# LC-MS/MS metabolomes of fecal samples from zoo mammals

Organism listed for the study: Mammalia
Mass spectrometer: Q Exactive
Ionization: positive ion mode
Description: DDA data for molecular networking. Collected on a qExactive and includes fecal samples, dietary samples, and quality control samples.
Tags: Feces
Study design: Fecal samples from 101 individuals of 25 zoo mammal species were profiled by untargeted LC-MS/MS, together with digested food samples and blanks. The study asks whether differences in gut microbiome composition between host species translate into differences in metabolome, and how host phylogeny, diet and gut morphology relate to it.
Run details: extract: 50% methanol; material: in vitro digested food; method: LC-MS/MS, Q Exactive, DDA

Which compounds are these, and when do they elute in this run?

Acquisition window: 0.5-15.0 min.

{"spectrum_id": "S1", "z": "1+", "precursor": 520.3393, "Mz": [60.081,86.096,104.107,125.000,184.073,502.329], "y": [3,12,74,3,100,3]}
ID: Assigned ions: 184.073 C5H15NO4P+, 104.107 C5H14NO+, 86.096 C5H12N+. Fragments are those of a lysophosphatidylcholine. Mass fits LPC 18:2, C26H50NO7P, as [M+H]+. Eluted at 6.7 min.

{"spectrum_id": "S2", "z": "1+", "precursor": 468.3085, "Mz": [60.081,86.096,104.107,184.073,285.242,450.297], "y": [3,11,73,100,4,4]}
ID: lysophosphatidylcholine; LPC 14:0; C22H46NO7P; [M+H]+. Eluted at 6.2 min.

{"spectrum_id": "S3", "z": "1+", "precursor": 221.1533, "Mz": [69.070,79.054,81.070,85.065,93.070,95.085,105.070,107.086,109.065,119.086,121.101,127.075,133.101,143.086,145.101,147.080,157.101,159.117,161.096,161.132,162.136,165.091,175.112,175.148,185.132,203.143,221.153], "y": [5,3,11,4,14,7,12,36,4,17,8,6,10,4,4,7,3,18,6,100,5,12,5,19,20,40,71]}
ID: Main product ions: 203.143 C14H19O+, 185.132 C14H17+, 161.132 C12H17+, 107.086 C8H11+. Composition C14H21O2+; not identified further. Eluted at 6.6 min.

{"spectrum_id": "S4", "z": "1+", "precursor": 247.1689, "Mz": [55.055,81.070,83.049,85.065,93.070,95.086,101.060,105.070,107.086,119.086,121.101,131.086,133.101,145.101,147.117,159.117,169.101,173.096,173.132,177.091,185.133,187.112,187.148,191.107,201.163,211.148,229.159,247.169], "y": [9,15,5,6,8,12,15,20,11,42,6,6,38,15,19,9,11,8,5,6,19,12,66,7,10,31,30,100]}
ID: Main product ions: 211.148 C16H19+, 187.148 C14H19+, 133.101 C10H13+, 119.086 C9H11+. Composition C16H23O2+; not identified further. Eluted at 6.6 min.

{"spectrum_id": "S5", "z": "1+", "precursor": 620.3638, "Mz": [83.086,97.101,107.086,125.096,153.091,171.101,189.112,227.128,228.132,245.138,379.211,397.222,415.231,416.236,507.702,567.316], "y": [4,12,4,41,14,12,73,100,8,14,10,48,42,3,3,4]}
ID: Fragments: 227.128 C12H19O4+, 189.112 C9H17O4+. Ion formula probably C30H54NO12+. Eluted at 6.0 min.

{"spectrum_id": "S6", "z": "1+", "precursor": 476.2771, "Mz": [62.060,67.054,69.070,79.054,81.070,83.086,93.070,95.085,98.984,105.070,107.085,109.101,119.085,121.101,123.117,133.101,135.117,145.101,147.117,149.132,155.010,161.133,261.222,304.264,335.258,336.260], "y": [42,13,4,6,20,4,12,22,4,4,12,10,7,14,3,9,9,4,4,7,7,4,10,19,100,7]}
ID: Assigned ions: 335.258 C21H35O3+, 95.085 C7H11+, 81.070 C6H9+, 62.060 C2H8NO+. Fragments are those of a lysophosphatidylethanolamine. Mass fits LPE 18:3, C23H42NO7P, as [M+H]+. Eluted at 6.3 min.

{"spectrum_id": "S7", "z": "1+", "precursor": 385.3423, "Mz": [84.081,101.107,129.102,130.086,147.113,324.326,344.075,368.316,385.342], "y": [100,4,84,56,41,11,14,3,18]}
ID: Main product ions: 130.086 C6H12NO2+, 129.102 C6H13N2O+, 84.081 C5H10N+. C22H44N2O3, seen as [M+H]+. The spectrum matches Lys-C16:0, CCCCCCCCCCCCCCCC(=O)NC(CCCCN)C(=O)O (MSI level 2). The spectrum does not separate it from CCCCCCCCCCCCCCCC(=O)NCCCCC(N)C(=O)O. Compound class: Carboxylic acids and derivatives. Eluted at 6.2 min.

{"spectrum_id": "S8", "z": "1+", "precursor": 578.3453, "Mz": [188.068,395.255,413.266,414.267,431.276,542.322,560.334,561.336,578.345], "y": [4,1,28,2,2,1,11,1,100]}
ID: The precursor loses H2O (water) to 560.334. [M+Na]+, C33H49NO6, CC(CCC(=O)NC(Cc1ccccc1)C(=O)O)C1CCC2C3C(O)CC4CC(O)CCC4(C)C3CC(O)C12C, Phe-CA [level 2]. Eluted at 5.9 min.

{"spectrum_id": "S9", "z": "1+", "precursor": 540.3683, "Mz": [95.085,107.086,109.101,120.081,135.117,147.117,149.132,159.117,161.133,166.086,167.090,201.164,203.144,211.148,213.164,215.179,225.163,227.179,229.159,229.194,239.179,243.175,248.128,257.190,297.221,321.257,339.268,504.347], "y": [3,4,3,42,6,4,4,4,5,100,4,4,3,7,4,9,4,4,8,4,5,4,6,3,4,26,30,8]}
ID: Marker ions: 120.081 phenylalanine immonium. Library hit: Phe-DCA; C33H49NO5; [M+H]+; CC(CCC(=O)NC(Cc1ccccc1)C(=O)O)C1CCC2C3CCC4CC(O)CCC4(C)C3CC(O)C12C. The isomer Phe-HDCA (CC(CCC(=O)NC(Cc1ccccc1)C(=O)O)C1CCC2C3CC(O)C4CC(O)CCC4(C)C3CCC12C) fits about as well. Eluted at 6.8 min.

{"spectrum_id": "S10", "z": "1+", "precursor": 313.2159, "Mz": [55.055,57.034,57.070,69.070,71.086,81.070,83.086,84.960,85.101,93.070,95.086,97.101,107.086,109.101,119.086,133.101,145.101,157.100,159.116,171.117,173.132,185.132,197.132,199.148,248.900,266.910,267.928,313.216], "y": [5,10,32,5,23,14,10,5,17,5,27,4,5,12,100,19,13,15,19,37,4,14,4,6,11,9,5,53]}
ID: Assigned ions: 171.117 C13H15+, 119.086 C9H11+. Composition C21H29O2+; not identified further. Eluted at 6.4 min.

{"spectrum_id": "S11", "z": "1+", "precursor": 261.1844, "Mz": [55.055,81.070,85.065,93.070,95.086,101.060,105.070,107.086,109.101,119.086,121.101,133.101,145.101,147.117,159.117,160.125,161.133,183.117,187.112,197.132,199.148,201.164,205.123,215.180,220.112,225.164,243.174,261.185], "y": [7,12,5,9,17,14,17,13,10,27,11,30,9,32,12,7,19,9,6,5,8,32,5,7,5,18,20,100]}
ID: Fragment formulas: 201.164 C15H21+, 147.117 C11H15+, 133.101 C10H13+. Composition C17H25O2+; not identified further. Eluted at 6.6 min.

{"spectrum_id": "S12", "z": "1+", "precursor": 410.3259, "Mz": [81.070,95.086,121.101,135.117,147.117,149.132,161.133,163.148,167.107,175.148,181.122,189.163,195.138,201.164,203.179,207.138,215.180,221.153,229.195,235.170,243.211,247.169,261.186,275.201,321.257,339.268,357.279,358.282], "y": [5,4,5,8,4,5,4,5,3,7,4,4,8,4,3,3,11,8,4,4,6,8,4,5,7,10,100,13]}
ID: Main product ions: 357.279 C24H37O2+, 339.268 C24H35O+, 215.180 C16H23+. ChenoDeoxyCholic acid, CC(CCC(=O)O)C1CCC2C3C(O)CC4CC(O)CCC4(C)C3CCC12C or a close isomer (C24H40O4, [M+NH4]+). Likely class: Steroids and steroid derivatives. Eluted at 6.6 min.
Chance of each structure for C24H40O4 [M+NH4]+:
Deoxycholic acid, CC(CCC(=O)O)C1CCC2C3CCC4CC(O)CCC4(C)C3CC(O)C12C: 0.30
ChenoDeoxyCholic acid, CC(CCC(=O)O)C1CCC2C3C(O)CC4CC(O)CCC4(C)C3CCC12C: 0.11
Hyodeoxycholic acid, CC(CCC(=O)O)C1CCC2C3CC(O)C4CC(O)CCC4(C)C3CCC12C: 0.09
11beta,12beta-Dihydroxy-5beta-cholan-24-oic Acid, CC(CCC(=O)O)C1CCC2C3CCC4CCCCC4(C)C3C(O)C(O)C12C: 0.05
CC(CCC(=O)O)C1CCC2C3CCC4CC(O)CCC4(C)C3C(O)CC12C: 0.05
something else: 0.40

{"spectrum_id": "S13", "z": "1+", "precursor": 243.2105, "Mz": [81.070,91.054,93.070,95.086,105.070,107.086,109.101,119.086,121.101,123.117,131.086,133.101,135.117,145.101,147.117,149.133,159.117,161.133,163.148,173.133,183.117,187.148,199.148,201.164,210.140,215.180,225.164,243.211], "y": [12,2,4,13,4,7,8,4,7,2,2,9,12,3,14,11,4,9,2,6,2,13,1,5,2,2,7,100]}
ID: Main product ions: 187.148 C14H19+, 147.117 C11H15+, 95.086 C7H11+. Composition C18H27+; not identified further. Eluted at 6.6 min.

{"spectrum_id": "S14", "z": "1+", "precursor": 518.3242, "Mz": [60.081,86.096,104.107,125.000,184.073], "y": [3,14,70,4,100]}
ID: Main product ions: 184.073 C5H15NO4P+, 104.107 C5H14NO+, 86.096 C5H12N+. Level 3: LPC 18:3 | C26H48NO7P | [M+H]+. Eluted at 6.4 min.

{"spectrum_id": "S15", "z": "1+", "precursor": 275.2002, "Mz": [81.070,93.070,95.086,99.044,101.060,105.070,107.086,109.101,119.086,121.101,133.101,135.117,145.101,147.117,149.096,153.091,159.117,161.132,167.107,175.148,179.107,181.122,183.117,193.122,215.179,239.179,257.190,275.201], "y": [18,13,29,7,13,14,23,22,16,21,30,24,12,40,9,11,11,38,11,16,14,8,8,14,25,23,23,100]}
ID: Assigned ions: 161.132 C12H17+, 147.117 C11H15+. Composition C18H27O2+; not identified further. Likely class: Fatty Acyls. Eluted at 6.6 min.

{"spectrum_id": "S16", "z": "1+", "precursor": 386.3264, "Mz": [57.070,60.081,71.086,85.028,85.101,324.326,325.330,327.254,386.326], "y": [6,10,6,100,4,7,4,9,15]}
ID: Fragment formulas: 324.326 C21H42NO+, 85.028 C4H5O2+, 60.081 C3H10N+. acylcarnitine; CAR 15:0; C22H43NO4; [M+H]+. Branching and the place of the chain on the backbone are not determined. Eluted at 6.4 min.

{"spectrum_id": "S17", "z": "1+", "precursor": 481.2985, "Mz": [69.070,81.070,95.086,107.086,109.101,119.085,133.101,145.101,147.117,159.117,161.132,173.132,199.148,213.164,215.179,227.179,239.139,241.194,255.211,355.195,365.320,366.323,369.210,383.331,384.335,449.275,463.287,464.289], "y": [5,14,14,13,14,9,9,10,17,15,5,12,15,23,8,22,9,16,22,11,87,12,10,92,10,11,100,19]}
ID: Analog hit: a known compound | CC(CCCC(C)(O)COS(=O)(=O)O)C1CCC2C3C(O)CC4CC(O)CCC4(C)C3CC(O)C12C | [M+H-2H2O]+ | delta -15.9949 | -O. 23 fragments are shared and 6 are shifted. That gives C27H45O5S+. The scaffold is a hypothesis. Eluted at 6.3 min.

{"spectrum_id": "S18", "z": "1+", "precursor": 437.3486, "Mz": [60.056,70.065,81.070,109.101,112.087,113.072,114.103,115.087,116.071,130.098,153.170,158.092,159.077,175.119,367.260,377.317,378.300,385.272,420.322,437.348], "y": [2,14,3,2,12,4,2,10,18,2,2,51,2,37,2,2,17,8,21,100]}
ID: Ion C24H45N4O3+, likely [M+H]+ of C24H44N4O3; structure open. Likely class: Carboxylic acids and derivatives. Eluted at 6.1 min.

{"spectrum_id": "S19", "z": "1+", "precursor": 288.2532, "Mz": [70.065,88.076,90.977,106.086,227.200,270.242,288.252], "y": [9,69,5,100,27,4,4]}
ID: C16H33NO3, seen as [M+H]+. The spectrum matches Lauryl diethanolamide, CCCCCCCCCCCC(=O)N(CCO)CCO (MSI level 2). Chain isomers are possible. Compound class: Lipids and lipid-like molecules / Fatty Acyls. Eluted at 6.3 min.

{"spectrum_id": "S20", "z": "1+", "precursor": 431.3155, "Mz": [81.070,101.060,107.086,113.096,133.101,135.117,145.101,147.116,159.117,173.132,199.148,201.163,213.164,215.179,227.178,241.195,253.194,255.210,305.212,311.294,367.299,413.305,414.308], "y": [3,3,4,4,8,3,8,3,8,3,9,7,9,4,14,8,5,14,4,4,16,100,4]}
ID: Fragment formulas: 413.305 C27H41O3+, 367.299 C26H39O+, 255.210 C19H27+, 227.178 C17H23+. Composition C27H43O4+; not identified further. Likely class: Steroids and steroid derivatives. Eluted at 6.0 min.
